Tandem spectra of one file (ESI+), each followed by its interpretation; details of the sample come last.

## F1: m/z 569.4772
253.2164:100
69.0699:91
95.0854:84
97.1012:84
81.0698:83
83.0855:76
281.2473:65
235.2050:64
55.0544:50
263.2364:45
Tentative composition C34H65O6+. Confidence 0.85. Elutes at 8.6 min.
Fragment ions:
- 281.2473 C18H33O2+
- 263.2364 C18H31O+
- 253.2164 C16H29O2+
- 235.2050 C16H27O+
- 97.1012 C7H13+
- 95.0854 C7H11+
- 83.0855 C6H11+
- 81.0698 C6H9+
- 69.0699 C5H9+
- 55.0544 C4H7+

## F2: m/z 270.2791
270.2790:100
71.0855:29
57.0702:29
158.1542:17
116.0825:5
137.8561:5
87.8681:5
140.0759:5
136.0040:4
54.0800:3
C17H36NO+; most likely C17H35NO as [M+H]+. No structure assigned. Confidence 0.94. Elutes at 8.6 min.
Ranked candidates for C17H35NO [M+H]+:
- 0.28 N,N-bis(2-ethylhexyl)formamide, CCCCC(CC)CN(C=O)CC(CC)CCCC
- 0.06 N,N-dioctylformamide, CCCCCCCCN(C=O)CCCCCCCC
- 0.04 N-octylnonanamide, CCCCCCCCNC(=O)CCCCCCCC
- 0.62 none of these
Fragment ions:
- 270.2790 precursor
- 158.1542 C9H20NO+
- 71.0855 C5H11+
- 57.0702 C4H9+

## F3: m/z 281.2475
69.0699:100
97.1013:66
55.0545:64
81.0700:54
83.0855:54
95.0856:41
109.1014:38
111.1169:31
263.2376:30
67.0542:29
The ion is C18H33O2+. Class: Fatty Acyls. Confidence 1.00. May be an in-source fragment of F1. Elutes at 8.7 min.
Fragment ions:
- 263.2376 C18H31O+ (loss of H2O)
- 111.1169 C8H15+
- 109.1014 C8H13+
- 97.1013 C7H13+
- 95.0856 C7H11+
- 83.0855 C6H11+
- 81.0700 C6H9+
- 69.0699 C5H9+
- 67.0542 C5H7+
- 55.0545 C4H7+

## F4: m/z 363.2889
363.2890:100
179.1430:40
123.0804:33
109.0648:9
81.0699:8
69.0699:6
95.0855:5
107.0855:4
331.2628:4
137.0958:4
C23H39O3+; most likely C23H38O3 as [M+H]+. No structure assigned. Confidence 0.72. Elutes at 8.7 min.
Ranked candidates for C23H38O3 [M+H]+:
- 0.29 methyl 11-(3,4-dimethyl-5-pentylfuran-2-yl)undec-10-enoate, CCCCCc1oc(C=CCCCCCCCCC(=O)OC)c(C)c1C
- 0.71 none of these
Fragment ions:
- 363.2890 precursor
- 331.2628 C22H35O2+ (loss of CH4O)
- 179.1430 C12H19O+
- 137.0958 C9H13O+
- 123.0804 C8H11O+
- 109.0648 C7H9O+
- 107.0855 C8H11+
- 95.0855 C7H11+
- 81.0699 C6H9+
- 69.0699 C5H9+

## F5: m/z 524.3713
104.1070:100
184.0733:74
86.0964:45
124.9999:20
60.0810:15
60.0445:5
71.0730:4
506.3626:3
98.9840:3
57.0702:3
Level 3: LPC 18:0 | C26H54NO7P | [M+H]+. Elutes at 8.7 min.
Fragment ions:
- 184.0733 C5H15NO4P+
- 124.9999 C2H6O4P+
- 104.1070 C5H14NO+
- 86.0964 C5H12N+
- 60.0810 C3H10N+
- 60.0445 C2H6NO+

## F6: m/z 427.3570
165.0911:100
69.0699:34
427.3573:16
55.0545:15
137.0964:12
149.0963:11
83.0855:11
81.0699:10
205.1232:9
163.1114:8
The ion is C29H47O2+. Confidence 0.99. Elutes at 8.7 min.
Fragment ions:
- 427.3573 precursor
- 205.1232 C13H17O2+
- 165.0911 C10H13O2+
- 163.1114 C11H15O+
- 149.0963 C10H13O+
- 137.0964 C9H13O+
- 83.0855 C6H11+
- 81.0699 C6H9+
- 69.0699 C5H9+
- 55.0545 C4H7+

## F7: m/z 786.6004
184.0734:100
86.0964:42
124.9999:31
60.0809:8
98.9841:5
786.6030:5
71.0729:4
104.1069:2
PC 36:2, C44H84NO8P, [M+H]+; phosphatidylcholine by its class-specific fragments. Elutes at 8.7 min.
Fragment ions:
- 786.6030 precursor
- 184.0734 C5H15NO4P+
- 124.9999 C2H6O4P+
- 98.9841 H4O4P+
- 86.0964 C5H12N+
- 60.0809 C3H10N+

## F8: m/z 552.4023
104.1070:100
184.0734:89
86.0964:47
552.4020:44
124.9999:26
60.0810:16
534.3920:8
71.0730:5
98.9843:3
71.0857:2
Lipid: LPC 20:0 (C28H58NO7P, [M+H]+). Elutes at 8.7 min.
Fragment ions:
- 552.4020 precursor
- 534.3920 C28H57NO6P+ (loss of H2O)
- 184.0734 C5H15NO4P+
- 124.9999 C2H6O4P+
- 104.1070 C5H14NO+
- 86.0964 C5H12N+
- 60.0810 C3H10N+

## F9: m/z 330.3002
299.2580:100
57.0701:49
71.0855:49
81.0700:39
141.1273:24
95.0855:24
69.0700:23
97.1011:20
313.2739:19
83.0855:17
The ion is C19H40NO3+. Class: Fatty Acyls. Confidence 1.00. Elutes at 8.7 min.
Fragment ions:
- 313.2739 C19H37O3+ (loss of NH3)
- 299.2580 C18H35O3+ (loss of CH5N)
- 141.1273 C9H17O+
- 97.1011 C7H13+
- 95.0855 C7H11+
- 83.0855 C6H11+
- 81.0700 C6H9+
- 71.0855 C5H11+
- 69.0700 C5H9+
- 57.0701 C4H9+

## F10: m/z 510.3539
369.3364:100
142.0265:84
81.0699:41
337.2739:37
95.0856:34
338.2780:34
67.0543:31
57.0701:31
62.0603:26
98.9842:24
Fragments are those of a lysophosphatidylethanolamine. Mass fits LPE 20:0, C25H52NO7P, as [M+H]+. Elutes at 8.8 min.
Fragment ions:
- 369.3364 C23H45O3+
- 142.0265 C2H9NO4P+
- 98.9842 H4O4P+
- 95.0856 C7H11+
- 81.0699 C6H9+
- 67.0543 C5H7+
- 62.0603 C2H8NO+
- 57.0701 C4H9+

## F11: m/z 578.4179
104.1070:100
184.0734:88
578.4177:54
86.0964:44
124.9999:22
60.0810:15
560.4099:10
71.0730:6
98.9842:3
Level 3: LPC 22:1 | C30H60NO7P | [M+H]+. Elutes at 8.8 min.
Fragment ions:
- 578.4177 precursor
- 184.0734 C5H15NO4P+
- 124.9999 C2H6O4P+
- 104.1070 C5H14NO+
- 86.0964 C5H12N+
- 60.0810 C3H10N+

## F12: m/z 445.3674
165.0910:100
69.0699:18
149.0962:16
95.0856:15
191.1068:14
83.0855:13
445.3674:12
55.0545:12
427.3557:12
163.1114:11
The ion is C29H49O3+. Class: Prenol lipids. Confidence 1.00. Elutes at 8.8 min.
Fragment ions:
- 445.3674 precursor
- 427.3557 C29H47O2+ (loss of H2O)
- 191.1068 C12H15O2+
- 165.0910 C10H13O2+
- 163.1114 C11H15O+
- 149.0962 C10H13O+
- 95.0856 C7H11+
- 83.0855 C6H11+
- 69.0699 C5H9+
- 55.0545 C4H7+

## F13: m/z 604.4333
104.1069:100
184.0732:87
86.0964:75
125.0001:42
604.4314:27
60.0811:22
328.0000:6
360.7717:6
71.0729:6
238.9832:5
[M+H]+ of LPC 24:2, C32H62NO7P (rule-based lipid annotation). Elutes at 8.9 min.
Fragment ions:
- 604.4314 precursor
- 184.0732 C5H15NO4P+
- 125.0001 C2H6O4P+
- 104.1069 C5H14NO+
- 86.0964 C5H12N+
- 60.0811 C3H10N+

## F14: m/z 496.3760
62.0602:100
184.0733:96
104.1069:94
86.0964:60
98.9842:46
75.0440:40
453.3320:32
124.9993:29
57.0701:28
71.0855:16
The ion is C25H55NO6P+. Confidence 1.00. Elutes at 9.0 min.
Fragment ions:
- 184.0733 C5H15NO4P+
- 124.9993 C2H6O4P+
- 104.1069 C5H14NO+
- 98.9842 H4O4P+
- 86.0964 C5H12N+
- 75.0440 C3H7O2+
- 71.0855 C5H11+
- 62.0602 C2H8NO+
- 57.0701 C4H9+

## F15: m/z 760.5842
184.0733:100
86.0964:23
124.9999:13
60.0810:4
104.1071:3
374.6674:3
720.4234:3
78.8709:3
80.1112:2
Fragments are those of a phosphatidylcholine. Mass fits PC 34:1, C42H82NO8P, as [M+H]+. Elutes at 9.1 min.
Fragment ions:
- 184.0733 C5H15NO4P+
- 124.9999 C2H6O4P+
- 86.0964 C5H12N+
- 60.0810 C3H10N+

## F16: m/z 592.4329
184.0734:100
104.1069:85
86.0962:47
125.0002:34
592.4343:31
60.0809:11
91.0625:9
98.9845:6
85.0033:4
Level 3: LPC 23:1 | C31H62NO7P | [M+H]+. Elutes at 9.1 min.
Fragment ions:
- 592.4343 precursor
- 184.0734 C5H15NO4P+
- 125.0002 C2H6O4P+
- 104.1069 C5H14NO+
- 98.9845 H4O4P+
- 86.0962 C5H12N+
- 60.0809 C3H10N+

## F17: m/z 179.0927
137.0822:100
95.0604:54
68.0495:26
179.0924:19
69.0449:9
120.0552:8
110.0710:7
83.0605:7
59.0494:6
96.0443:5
C8H11N4O+; most likely C8H10N4O as [M+H]+. No structure assigned. Confidence 0.90. Elutes at 9.3 min.
Fragment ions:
- 179.0924 precursor
- 137.0822 C6H9N4+ (loss of C2H2O)
- 120.0552 C6H6N3+ (loss of C2H5NO)
- 110.0710 C5H8N3+ (loss of C3H3NO)
- 96.0443 C5H6NO+ (loss of C3H5N3)
- 95.0604 C5H7N2+ (loss of C3H4N2O)
- 83.0605 C4H7N2+ (loss of C4H4N2O)
- 69.0449 C3H5N2+
- 68.0495 C4H6N+
- 59.0494 C3H7O+

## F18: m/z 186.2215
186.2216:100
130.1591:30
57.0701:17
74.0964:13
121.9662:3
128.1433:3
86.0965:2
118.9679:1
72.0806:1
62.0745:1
The ion is C12H28N+. Class: Organonitrogen compounds. Confidence 1.00. Elutes at 9.3 min.
Fragment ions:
- 186.2216 precursor
- 130.1591 C8H20N+ (loss of C4H8)
- 128.1433 C8H18N+ (loss of C4H10)
- 86.0965 C5H12N+
- 74.0964 C4H12N+
- 72.0806 C4H10N+
- 57.0701 C4H9+

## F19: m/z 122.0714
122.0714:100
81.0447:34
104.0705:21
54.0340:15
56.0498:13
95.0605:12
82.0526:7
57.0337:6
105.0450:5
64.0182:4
The ion is C6H8N3+. Confidence 1.00. Elutes at 9.4 min.
Fragment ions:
- 122.0714 precursor
- 105.0450 C6H5N2+ (loss of NH3)
- 95.0605 C5H7N2+ (loss of HCN)
- 81.0447 C4H5N2+ (loss of C2H3N)
- 64.0182 C4H2N+ (loss of C2H6N2)
- 56.0498 C3H6N+ (loss of C3H2N2)
- 54.0340 C3H4N+ (loss of C3H4N2)

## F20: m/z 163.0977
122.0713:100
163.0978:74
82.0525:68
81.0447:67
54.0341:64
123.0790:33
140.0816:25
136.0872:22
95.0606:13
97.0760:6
The ion is C8H11N4+. Confidence 1.00. Elutes at 9.5 min.
Fragment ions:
- 163.0978 precursor
- 136.0872 C7H10N3+ (loss of HCN)
- 123.0790 C6H9N3+•
- 122.0713 C6H8N3+ (loss of C2H3N)
- 97.0760 C5H9N2+ (loss of C3H2N2)
- 95.0606 C5H7N2+ (loss of C3H4N2)
- 81.0447 C4H5N2+ (loss of C4H6N2)
- 54.0341 C3H4N+

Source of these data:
Organism: Mus musculus
MS platform: Q Exactive
Material: cecum
Extract: 70% methanol
Data set: BAAT knockout mouse metabolome
